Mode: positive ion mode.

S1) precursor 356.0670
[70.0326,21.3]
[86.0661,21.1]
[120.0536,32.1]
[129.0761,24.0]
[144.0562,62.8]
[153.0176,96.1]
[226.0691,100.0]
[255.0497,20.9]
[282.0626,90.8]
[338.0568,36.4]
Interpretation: Level 4: C15H12F3N3O2S | [M+H]+. Elutes at 2.7 min.
Assigned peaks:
  338.0568: C15H11F3N3OS+ (H2O lost)

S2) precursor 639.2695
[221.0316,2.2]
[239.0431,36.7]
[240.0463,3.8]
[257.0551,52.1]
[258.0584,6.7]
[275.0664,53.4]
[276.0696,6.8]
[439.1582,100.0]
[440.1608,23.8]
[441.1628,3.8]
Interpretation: Level 4: C35H37F3N2O6 | [M+H]+. Elutes at 3.3 min.
Assigned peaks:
  239.0431: C11H6F3N2O+
  257.0551: C13H9N2O4+

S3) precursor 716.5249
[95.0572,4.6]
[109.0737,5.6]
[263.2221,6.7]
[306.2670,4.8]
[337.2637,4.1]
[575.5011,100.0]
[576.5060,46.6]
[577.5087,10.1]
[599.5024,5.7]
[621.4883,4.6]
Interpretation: [M+H]+ of PE 34:2, C39H74NO8P (rule-based lipid annotation). Sum composition; the individual chains are not resolved. Elutes at 6.9 min.
Assigned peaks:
  263.2221: C14H31O4+
  575.5011: C37H67O4+ (C2H8NO4P lost)

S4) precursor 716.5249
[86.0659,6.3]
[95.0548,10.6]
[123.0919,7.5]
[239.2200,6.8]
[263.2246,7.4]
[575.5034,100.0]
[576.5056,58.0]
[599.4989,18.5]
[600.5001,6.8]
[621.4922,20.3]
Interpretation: [M+H]+ of PE 34:2, C39H74NO8P (rule-based lipid annotation). Elutes at 7.5 min.
Assigned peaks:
  575.5034: C37H67O4+ (C2H8NO4P lost)

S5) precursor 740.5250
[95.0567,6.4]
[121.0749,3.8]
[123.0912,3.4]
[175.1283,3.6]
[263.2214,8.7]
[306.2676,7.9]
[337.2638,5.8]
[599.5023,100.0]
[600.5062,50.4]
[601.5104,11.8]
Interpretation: phosphatidylethanolamine; PE 36:4; C41H74NO8P; [M+H]+. Elutes at 9.3 min.
Assigned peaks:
  263.2214: C14H31O4+
  599.5023: C39H67O4+ (C2H8NO4P lost)

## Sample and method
Study organism: Several mushrooms species
Mass spectrometer: impact HD
Study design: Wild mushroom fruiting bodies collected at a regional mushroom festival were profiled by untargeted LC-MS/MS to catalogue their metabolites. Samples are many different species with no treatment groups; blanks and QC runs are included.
Extract: methanol
Setting: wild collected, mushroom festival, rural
Material: mushroom fruiting body tissue
Dataset: Mount Pisgah Mushrooms 2019 Samples
Accession: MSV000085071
